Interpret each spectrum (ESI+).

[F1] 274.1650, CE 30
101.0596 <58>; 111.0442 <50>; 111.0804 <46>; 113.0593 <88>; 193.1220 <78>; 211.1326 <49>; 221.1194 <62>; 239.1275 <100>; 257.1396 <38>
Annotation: Ion formula C13H24NO5+; adduct and structure open. Elutes at 2.1 min.
Peaks: 239.1275: C13H19O4+ (H2O + NH3 lost); 211.1326: C12H19O3+ (CH5NO2 lost); 193.1220: C12H17O2+ (CH7NO3 lost); 113.0593: C6H9O2+ (C7H15NO3 lost); 111.0804: C7H11O+ (C6H13NO4 lost); 111.0442: C6H7O2+ (C7H17NO3 lost); 101.0596: C5H9O2+ (C8H15NO3 lost)

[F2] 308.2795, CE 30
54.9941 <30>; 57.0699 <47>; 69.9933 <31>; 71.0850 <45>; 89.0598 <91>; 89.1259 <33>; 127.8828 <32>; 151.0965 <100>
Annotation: C16H38NO4+; most likely C16H34O4 as [M+NH4]+. No structure assigned. Likely class: Organooxygen compounds. Elutes at 2.1 min.
Peaks: 151.0965: C6H15O4+ (C10H23N lost); 71.0850: C5H11+; 57.0699: C4H9+
Structure candidates for C16H34O4 [M+NH4]+, most likely first: 2-[2-(2-decoxyethoxy)ethoxy]ethanol, CCCCCCCCCCOCCOCCOCCO 0.48; not listed 0.52

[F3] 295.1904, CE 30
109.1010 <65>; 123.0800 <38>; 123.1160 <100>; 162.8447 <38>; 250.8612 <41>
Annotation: Ion formula C17H27O4+; adduct and structure open. Elutes at 2.1 min.
Peaks: 123.1160: C9H15+ (C8H12O4 lost); 123.0800: C8H11O+ (C9H16O3 lost); 109.1010: C8H13+ (C9H14O4 lost)

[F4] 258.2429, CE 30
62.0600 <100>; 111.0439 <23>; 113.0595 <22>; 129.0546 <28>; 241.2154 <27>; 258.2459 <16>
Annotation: Level 3: NAE 13:0 | C15H31NO2 | [M+H]+. The spectrum gives chain length, not branching or attachment site. Elutes at 2.1 min.
Peaks: 241.2154: C15H29O2+ (NH3 lost); 113.0595: C6H9O2+ (C9H23N lost); 62.0600: C2H8NO+ (C13H24O lost)

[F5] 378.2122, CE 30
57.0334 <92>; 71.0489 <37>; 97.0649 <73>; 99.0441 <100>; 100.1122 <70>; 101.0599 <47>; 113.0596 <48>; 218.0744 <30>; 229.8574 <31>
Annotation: Ion formula C17H32NO8+; adduct and structure open. Elutes at 2.2 min.
Peaks: 113.0596: C6H9O2+; 101.0599: C5H9O2+; 99.0441: C5H7O2+; 97.0649: C6H9O+; 71.0489: C4H7O+; 57.0334: C3H5O+

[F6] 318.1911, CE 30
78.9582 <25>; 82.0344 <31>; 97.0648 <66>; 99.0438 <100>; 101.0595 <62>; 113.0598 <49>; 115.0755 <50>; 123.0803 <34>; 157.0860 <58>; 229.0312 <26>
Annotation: Ion formula probably C15H28NO6+. Elutes at 2.2 min.
Peaks: 157.0860: C8H13O3+ (C7H15NO3 lost); 123.0803: C8H11O+ (C7H17NO5 lost); 115.0755: C6H11O2+; 113.0598: C6H9O2+; 101.0595: C5H9O2+; 99.0438: C5H7O2+; 97.0648: C6H9O+

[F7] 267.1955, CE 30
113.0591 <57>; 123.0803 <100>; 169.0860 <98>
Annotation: Ion formula C16H27O3+; adduct and structure open. Elutes at 2.2 min.
Peaks: 169.0860: C9H13O3+ (C7H14 lost); 123.0803: C8H11O+ (C8H16O2 lost); 113.0591: C6H9O2+ (C10H18O lost)
Structure candidates for C16H26O3 [M+H]+, most likely first: 4-hydroxy-6-undecylpyran-2-one, CCCCCCCCCCCc1cc(O)cc(=O)o1 0.17; 4-hydroxy-6-(2-methyldecyl)-pyran-2-one, CCCCCCCCC(C)Cc1cc(O)cc(=O)o1 0.07; CCC(=O)C(C)C1=C(C)C(=O)C(C)C(C(C)CC)O1 (in silico) 0.03; not listed 0.73

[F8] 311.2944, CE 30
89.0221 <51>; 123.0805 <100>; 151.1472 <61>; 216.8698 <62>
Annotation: Ion formula C20H39O2+; adduct and structure open. Elutes at 2.2 min.
Peaks: 151.1472: C11H19+ (C9H20O2 lost); 123.0805: C8H11O+ (C12H28O lost)

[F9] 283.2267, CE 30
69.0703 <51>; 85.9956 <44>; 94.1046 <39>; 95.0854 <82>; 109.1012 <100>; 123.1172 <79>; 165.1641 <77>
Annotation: Ion formula C17H31O3+; adduct and structure open. Elutes at 2.2 min.
Peaks: 165.1641: C12H21+ (C5H10O3 lost); 123.1172: C9H15+ (C8H16O3 lost); 109.1012: C8H13+ (C9H18O3 lost); 95.0854: C7H11+ (C10H20O3 lost); 69.0703: C5H9+

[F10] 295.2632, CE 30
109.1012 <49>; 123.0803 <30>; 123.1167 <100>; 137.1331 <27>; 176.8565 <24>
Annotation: Ion formula C19H35O2+; adduct and structure open. Elutes at 2.2 min.
Peaks: 137.1331: C10H17+ (C9H18O2 lost); 123.1167: C9H15+ (C10H20O2 lost); 123.0803: C8H11O+ (C11H24O lost); 109.1012: C8H13+ (C11H22O2 lost)

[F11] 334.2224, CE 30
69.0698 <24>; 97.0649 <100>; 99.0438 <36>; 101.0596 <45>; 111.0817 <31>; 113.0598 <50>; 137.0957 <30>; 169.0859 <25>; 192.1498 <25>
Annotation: Ion formula C16H32NO6+; adduct and structure open. Elutes at 2.2 min.
Peaks: 192.1498: C13H20O+•; 169.0859: C9H13O3+ (C7H19NO3 lost); 137.0957: C9H13O+ (C7H19NO5 lost); 113.0598: C6H9O2+; 101.0596: C5H9O2+; 99.0438: C5H7O2+; 97.0649: C6H9O+; 69.0698: C5H9+

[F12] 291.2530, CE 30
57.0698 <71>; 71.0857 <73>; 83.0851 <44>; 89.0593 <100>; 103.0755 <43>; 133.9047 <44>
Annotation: C16H35O4+; most likely C16H34O4 as [M+H]+. No structure assigned. Elutes at 2.2 min.
Peaks: 103.0755: C5H11O2+ (C11H24O2 lost); 83.0851: C6H11+; 71.0857: C5H11+; 57.0698: C4H9+

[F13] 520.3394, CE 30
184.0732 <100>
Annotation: Lipid: LPC 18:2 (C26H50NO7P, [M+H]+). Elutes at 2.2 min.
Peaks: 184.0732: C5H15NO4P+

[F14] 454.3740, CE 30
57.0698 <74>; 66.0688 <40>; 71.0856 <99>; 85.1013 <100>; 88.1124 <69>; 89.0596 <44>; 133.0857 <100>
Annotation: Ion formula C23H52NO7+; adduct and structure open. Likely class: Organooxygen compounds. Elutes at 2.2 min.
Peaks: 133.0857: C6H13O3+; 89.0596: C4H9O2+; 85.1013: C6H13+; 71.0856: C5H11+; 57.0698: C4H9+

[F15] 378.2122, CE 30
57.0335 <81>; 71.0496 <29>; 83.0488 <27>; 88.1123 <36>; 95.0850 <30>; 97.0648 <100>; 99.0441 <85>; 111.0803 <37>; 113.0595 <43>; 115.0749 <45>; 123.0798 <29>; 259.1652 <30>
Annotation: Ion formula C17H32NO8+; adduct and structure open. Elutes at 2.3 min.
Peaks: 123.0798: C8H11O+; 115.0749: C6H11O2+; 113.0595: C6H9O2+; 111.0803: C7H11O+; 99.0441: C5H7O2+; 97.0648: C6H9O+; 95.0850: C7H11+; 83.0488: C5H7O+; 71.0496: C4H7O+; 57.0335: C3H5O+

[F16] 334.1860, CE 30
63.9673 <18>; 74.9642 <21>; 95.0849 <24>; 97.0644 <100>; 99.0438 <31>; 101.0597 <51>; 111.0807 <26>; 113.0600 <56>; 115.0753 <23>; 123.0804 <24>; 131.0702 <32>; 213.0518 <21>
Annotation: Ion formula C15H28NO7+; adduct and structure open. Elutes at 2.3 min.
Peaks: 131.0702: C6H11O3+; 123.0804: C8H11O+; 115.0753: C6H11O2+; 113.0600: C6H9O2+; 111.0807: C7H11O+; 101.0597: C5H9O2+; 99.0438: C5H7O2+; 97.0644: C6H9O+; 95.0849: C7H11+

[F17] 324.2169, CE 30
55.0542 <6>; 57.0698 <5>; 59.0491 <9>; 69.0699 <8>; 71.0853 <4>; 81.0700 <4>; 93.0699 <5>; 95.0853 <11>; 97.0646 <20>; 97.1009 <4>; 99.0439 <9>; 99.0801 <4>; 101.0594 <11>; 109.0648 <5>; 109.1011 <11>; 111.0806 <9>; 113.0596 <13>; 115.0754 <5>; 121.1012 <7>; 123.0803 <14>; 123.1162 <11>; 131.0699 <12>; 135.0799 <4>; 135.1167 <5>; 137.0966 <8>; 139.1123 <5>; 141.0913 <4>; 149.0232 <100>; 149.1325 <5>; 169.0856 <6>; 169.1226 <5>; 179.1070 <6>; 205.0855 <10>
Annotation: Ion formula C18H30NO4+; adduct and structure open. Likely class: Benzene and substituted derivatives. Elutes at 2.3 min.
Peaks: 179.1070: C11H15O2+ (C7H15NO2 lost); 169.1226: C10H17O2+ (C8H13NO2 lost); 169.0856: C9H13O3+ (C9H17NO lost); 149.1325: C11H17+ (C7H13NO4 lost); 149.0232: C8H5O3+ (C10H25NO lost); 141.0913: C8H13O2+ (C10H17NO2 lost); 139.1123: C9H15O+ (C9H15NO3 lost); 137.0966: C9H13O+ (C9H17NO3 lost); 135.1167: C10H15+ (C8H15NO4 lost); 135.0799: C9H11O+ (C9H19NO3 lost); 131.0699: C6H11O3+ (C12H19NO lost); 123.1162: C9H15+; 123.0803: C8H11O+; 121.1012: C9H13+; 115.0754: C6H11O2+; 113.0596: C6H9O2+; 111.0806: C7H11O+; 109.1011: C8H13+; 109.0648: C7H9O+; 101.0594: C5H9O2+; 99.0801: C6H11O+; 99.0439: C5H7O2+; 97.1009: C7H13+; 97.0646: C6H9O+; 95.0853: C7H11+; 93.0699: C7H9+; 81.0700: C6H9+; 71.0853: C5H11+; 69.0699: C5H9+; 59.0491: C3H7O+; 57.0698: C4H9+; 55.0542: C4H7+
Structure candidates for C18H26O4 [M+NH4]+, most likely first: Dipentyl phthalate, CCCCCOC(=O)c1ccccc1C(=O)OCCCCC 0.14; bis(2-methylbutan-2-yl) benzene-1,2-dicarboxylate, CCC(C)(C)OC(=O)c1ccccc1C(=O)OC(C)(C)CC 0.04; not listed 0.82

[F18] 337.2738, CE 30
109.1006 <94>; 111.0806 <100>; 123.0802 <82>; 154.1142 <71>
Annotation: Ion formula C21H37O3+; adduct and structure open. Elutes at 2.3 min.
Peaks: 123.0802: C8H11O+; 111.0806: C7H11O+; 109.1006: C8H13+
Structure candidates for C21H36O3 [M+H]+, most likely first: 4-hydroxy-5-methyl-6-pentadecylpyran-2-one, CCCCCCCCCCCCCCCc1oc(=O)cc(O)c1C 0.09; Plakortone C, CCC=CC(CC)CC(C)CC1(CC)CC2(CC)OC(=O)CC2O1 0.08; not listed 0.83

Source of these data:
Species: Caenorhabditis elegans
Instrument: Thermo Orbitrap ID-X Tribrid
Study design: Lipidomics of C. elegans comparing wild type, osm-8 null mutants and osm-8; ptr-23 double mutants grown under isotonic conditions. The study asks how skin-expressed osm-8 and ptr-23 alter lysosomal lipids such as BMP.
Genotype: osm-8(dr170) mutant
Method: positive mode lipidomics, C18
Time: day 1 adult
Medium: NGM plates with OP50, 51 mM NaCl
Material: whole worms (day 1 adults)
Dataset: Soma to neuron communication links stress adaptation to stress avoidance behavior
